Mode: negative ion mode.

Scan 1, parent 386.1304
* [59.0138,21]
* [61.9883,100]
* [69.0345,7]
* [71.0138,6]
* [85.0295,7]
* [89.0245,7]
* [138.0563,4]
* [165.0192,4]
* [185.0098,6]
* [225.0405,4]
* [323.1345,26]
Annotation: The ion is best explained as C13H24NO12-. Collision energy 27.5.
Fragment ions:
59.0138 C2H3O2-
69.0345 C4H5O-
71.0138 C3H3O2-
85.0295 C4H5O2-
89.0245 C3H5O3-
138.0563 C7H8NO2-
165.0192 C8H5O4-
185.0098 C7H5O6-
225.0405 C10H9O6- (loss of C3H15NO6)

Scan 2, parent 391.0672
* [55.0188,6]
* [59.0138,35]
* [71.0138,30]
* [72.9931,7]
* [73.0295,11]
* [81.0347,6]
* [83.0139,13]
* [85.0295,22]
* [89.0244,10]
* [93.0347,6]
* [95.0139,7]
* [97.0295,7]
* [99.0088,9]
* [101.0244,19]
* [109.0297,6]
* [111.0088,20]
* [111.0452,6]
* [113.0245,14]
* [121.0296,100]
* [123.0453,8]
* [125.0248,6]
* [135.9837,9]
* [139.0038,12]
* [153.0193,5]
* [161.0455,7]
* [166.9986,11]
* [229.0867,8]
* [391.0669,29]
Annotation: Tentative composition C18H15O10-. Confidence 0.78. Collision energy 27.5.
Fragment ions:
55.0188 C3H3O-
59.0138 C2H3O2-
71.0138 C3H3O2-
72.9931 C2HO3-
73.0295 C3H5O2-
81.0347 C5H5O-
83.0139 C4H3O2-
85.0295 C4H5O2-
89.0244 C3H5O3-
93.0347 C6H5O-
95.0139 C5H3O2-
97.0295 C5H5O2-
99.0088 C4H3O3-
101.0244 C4H5O3-
109.0297 C6H5O2-
111.0088 C5H3O3-
111.0452 C6H7O2-
113.0245 C5H5O3-
121.0296 C7H5O2-
123.0453 C7H7O2-
125.0248 C6H5O3-
153.0193 C7H5O4-
161.0455 C6H9O5-
391.0669 C18H15O10- (precursor)

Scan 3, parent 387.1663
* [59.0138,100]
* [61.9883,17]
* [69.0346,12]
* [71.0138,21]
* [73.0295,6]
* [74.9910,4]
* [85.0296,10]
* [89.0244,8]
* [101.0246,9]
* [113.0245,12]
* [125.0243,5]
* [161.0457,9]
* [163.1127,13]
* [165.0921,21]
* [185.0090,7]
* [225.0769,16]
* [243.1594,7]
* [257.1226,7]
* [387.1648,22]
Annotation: The ion is C18H27O9-. Confidence 0.99. Collision energy 27.5.
Fragment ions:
59.0138 C2H3O2-
69.0346 C4H5O-
71.0138 C3H3O2-
73.0295 C3H5O2-
85.0296 C4H5O2-
89.0244 C3H5O3-
101.0246 C4H5O3-
113.0245 C5H5O3-
125.0243 C6H5O3-
161.0457 C6H9O5-
163.1127 C11H15O-
165.0921 C10H13O2-
185.0090 C7H5O6-
225.0769 C11H13O5- (loss of C7H14O4)
387.1648 C18H27O9- (precursor)

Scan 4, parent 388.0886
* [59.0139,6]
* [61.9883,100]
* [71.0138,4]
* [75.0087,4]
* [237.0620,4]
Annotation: Tentative composition C15H18NO11-. Confidence 0.59. Collision energy 27.5.
Fragment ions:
59.0139 C2H3O2-
71.0138 C3H3O2-
75.0087 C2H3O3-
237.0620 C8H13O8- (loss of C7H5NO3)

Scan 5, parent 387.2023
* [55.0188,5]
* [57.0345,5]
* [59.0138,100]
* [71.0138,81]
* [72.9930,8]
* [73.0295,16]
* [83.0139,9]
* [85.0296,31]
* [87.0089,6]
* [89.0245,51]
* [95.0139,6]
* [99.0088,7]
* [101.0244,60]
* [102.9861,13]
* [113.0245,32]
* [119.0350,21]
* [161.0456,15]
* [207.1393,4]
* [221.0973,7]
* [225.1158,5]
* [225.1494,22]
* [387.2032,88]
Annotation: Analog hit: 2-(6-hydroxy-2,6-dimethylocta-2,7-dienoxy)-6-(hydroxymethyl)oxane-3,4,5-triol | C=CC(C)(O)CCC=C(C)COC1OC(CO)C(O)C(O)C1O | [M-H]- | delta +56.0262 | +C3H4O. So [M-H]- of C19H32O8. The link is tentative. Collision energy 27.5.
Fragment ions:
55.0188 C3H3O-
57.0345 C3H5O-
59.0138 C2H3O2-
71.0138 C3H3O2-
72.9930 C2HO3-
73.0295 C3H5O2-
83.0139 C4H3O2-
85.0296 C4H5O2-
87.0089 C3H3O3-
89.0245 C3H5O3-
95.0139 C5H3O2-
99.0088 C4H3O3-
101.0244 C4H5O3-
113.0245 C5H5O3-
119.0350 C4H7O4-
161.0456 C6H9O5-
207.1393 C13H19O2- (loss of C6H12O6)
225.1494 C13H21O3- (loss of C6H10O5)
387.2032 C19H31O8- (precursor)

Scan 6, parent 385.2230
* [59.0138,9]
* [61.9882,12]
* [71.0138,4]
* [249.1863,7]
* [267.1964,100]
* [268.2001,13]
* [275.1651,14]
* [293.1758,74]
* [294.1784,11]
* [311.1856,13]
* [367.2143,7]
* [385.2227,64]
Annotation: The ion is C20H33O7-. Confidence 1.00. Collision energy 27.5.
Fragment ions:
59.0138 C2H3O2-
71.0138 C3H3O2-
249.1863 C16H25O2- (loss of C4H8O5)
267.1964 C16H27O3- (loss of C4H6O4)
275.1651 C17H23O3- (loss of C3H10O4)
293.1758 C17H25O4- (loss of C3H8O3)
367.2143 C20H31O6- (loss of H2O)
385.2227 C20H33O7- (precursor)

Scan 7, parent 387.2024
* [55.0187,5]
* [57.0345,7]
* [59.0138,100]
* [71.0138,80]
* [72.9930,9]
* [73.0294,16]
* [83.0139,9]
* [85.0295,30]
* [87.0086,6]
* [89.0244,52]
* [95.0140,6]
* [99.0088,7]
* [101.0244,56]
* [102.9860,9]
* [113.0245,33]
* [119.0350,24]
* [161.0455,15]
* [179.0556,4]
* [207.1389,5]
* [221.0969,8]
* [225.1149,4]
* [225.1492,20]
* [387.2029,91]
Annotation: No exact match. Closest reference: 2-(6-hydroxy-2,6-dimethylocta-2,7-dienoxy)-6-(hydroxymethyl)oxane-3,4,5-triol, C=CC(C)(O)CCC=C(C)COC1OC(CO)C(O)C(O)C1O ([M-H]- 331.1762), shifted by +56.0262 (+C3H4O). Ion C19H31O8-, neutral C19H32O8. Treat the relationship as a lead only. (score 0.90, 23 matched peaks). Collision energy 27.5.
Fragment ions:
55.0187 C3H3O-
57.0345 C3H5O-
59.0138 C2H3O2-
71.0138 C3H3O2-
72.9930 C2HO3-
73.0294 C3H5O2-
83.0139 C4H3O2-
85.0295 C4H5O2-
87.0086 C3H3O3-
89.0244 C3H5O3-
95.0140 C5H3O2-
99.0088 C4H3O3-
101.0244 C4H5O3-
113.0245 C5H5O3-
119.0350 C4H7O4-
161.0455 C6H9O5-
207.1389 C13H19O2- (loss of C6H12O6)
387.2029 C19H31O8- (precursor)

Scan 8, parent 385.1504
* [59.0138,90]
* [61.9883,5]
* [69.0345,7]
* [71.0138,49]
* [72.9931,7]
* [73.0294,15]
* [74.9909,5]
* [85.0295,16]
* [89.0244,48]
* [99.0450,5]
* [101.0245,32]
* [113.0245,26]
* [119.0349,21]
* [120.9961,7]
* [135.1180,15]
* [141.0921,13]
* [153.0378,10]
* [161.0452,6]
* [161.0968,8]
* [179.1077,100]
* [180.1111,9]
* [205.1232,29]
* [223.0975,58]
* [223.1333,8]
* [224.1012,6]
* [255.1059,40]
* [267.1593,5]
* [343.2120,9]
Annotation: Likely formula C18H26O9 ([M-H]-, ion C18H25O9-). Confidence 0.89. Collision energy 27.5.
Fragment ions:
59.0138 C2H3O2-
69.0345 C4H5O-
71.0138 C3H3O2-
72.9931 C2HO3-
73.0294 C3H5O2-
85.0295 C4H5O2-
89.0244 C3H5O3-
99.0450 C5H7O2-
101.0245 C4H5O3-
113.0245 C5H5O3-
119.0349 C4H7O4-
135.1180 C10H15-
141.0921 C8H13O2-
161.0452 C6H9O5-
161.0968 C11H13O-
179.1077 C11H15O2-
205.1232 C13H17O2- (loss of C5H8O7)
223.0975 C12H15O4- (loss of C6H10O5)

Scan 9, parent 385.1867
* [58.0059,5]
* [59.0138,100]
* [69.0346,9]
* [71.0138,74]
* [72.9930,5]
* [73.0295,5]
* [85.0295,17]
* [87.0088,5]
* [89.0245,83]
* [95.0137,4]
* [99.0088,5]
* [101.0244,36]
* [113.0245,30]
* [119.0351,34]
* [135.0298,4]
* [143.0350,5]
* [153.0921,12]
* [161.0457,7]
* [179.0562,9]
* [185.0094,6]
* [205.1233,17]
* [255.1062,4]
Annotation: Likely formula C19H30O8 ([M-H]-, ion C19H29O8-). Confidence 0.99. Collision energy 27.5.
Fragment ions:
59.0138 C2H3O2-
69.0346 C4H5O-
71.0138 C3H3O2-
72.9930 C2HO3-
73.0295 C3H5O2-
85.0295 C4H5O2-
87.0088 C3H3O3-
89.0245 C3H5O3-
95.0137 C5H3O2-
99.0088 C4H3O3-
101.0244 C4H5O3-
113.0245 C5H5O3-
119.0351 C4H7O4-
135.0298 C4H7O5-
143.0350 C6H7O4-
153.0921 C9H13O2-
161.0457 C6H9O5-
179.0562 C6H11O6-
185.0094 C7H5O6-
205.1233 C13H17O2- (loss of C6H12O6)

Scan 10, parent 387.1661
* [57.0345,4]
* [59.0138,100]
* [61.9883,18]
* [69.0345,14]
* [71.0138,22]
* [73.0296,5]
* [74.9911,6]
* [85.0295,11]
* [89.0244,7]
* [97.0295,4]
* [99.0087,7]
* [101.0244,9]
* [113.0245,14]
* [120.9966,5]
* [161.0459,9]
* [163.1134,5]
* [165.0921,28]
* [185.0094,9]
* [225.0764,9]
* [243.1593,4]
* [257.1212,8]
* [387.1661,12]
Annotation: The ion is C18H27O9-. Confidence 0.99. Collision energy 27.5.
Fragment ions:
57.0345 C3H5O-
59.0138 C2H3O2-
69.0345 C4H5O-
71.0138 C3H3O2-
73.0296 C3H5O2-
85.0295 C4H5O2-
89.0244 C3H5O3-
97.0295 C5H5O2-
99.0087 C4H3O3-
101.0244 C4H5O3-
113.0245 C5H5O3-
161.0459 C6H9O5-
163.1134 C11H15O-
165.0921 C10H13O2-
185.0094 C7H5O6-
387.1661 C18H27O9- (precursor)

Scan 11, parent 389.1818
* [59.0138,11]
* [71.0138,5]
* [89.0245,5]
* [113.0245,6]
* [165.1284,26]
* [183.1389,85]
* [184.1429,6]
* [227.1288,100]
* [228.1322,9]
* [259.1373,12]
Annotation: Likely formula C18H30O9 ([M-H]-, ion C18H29O9-). Confidence 0.99. Collision energy 27.5.
Fragment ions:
59.0138 C2H3O2-
71.0138 C3H3O2-
89.0245 C3H5O3-
113.0245 C5H5O3-
165.1284 C11H17O-
183.1389 C11H19O2-
227.1288 C12H19O4- (loss of C6H10O5)

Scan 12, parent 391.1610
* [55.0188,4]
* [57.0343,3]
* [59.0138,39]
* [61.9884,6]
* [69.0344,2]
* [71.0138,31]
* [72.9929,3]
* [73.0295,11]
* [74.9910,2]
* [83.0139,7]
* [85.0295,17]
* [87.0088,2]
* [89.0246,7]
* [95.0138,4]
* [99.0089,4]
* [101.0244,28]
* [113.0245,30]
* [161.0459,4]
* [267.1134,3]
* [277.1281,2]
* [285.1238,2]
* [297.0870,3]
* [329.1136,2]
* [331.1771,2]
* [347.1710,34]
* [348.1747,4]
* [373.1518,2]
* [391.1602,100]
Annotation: The ion is C17H27O10-. Confidence 1.00. Collision energy 27.5.
Fragment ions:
55.0188 C3H3O-
57.0343 C3H5O-
59.0138 C2H3O2-
69.0344 C4H5O-
71.0138 C3H3O2-
72.9929 C2HO3-
73.0295 C3H5O2-
83.0139 C4H3O2-
85.0295 C4H5O2-
87.0088 C3H3O3-
89.0246 C3H5O3-
95.0138 C5H3O2-
99.0089 C4H3O3-
101.0244 C4H5O3-
113.0245 C5H5O3-
161.0459 C6H9O5-
347.1710 C16H27O8- (loss of CO2)
373.1518 C17H25O9- (loss of H2O)
391.1602 C17H27O10- (precursor)

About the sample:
Organism listed for the study: Euonymus alatus
Instrument: Q Exactive
Title: Reference metabolome of Euonymus alatus, several tissues, redundant spectra removed
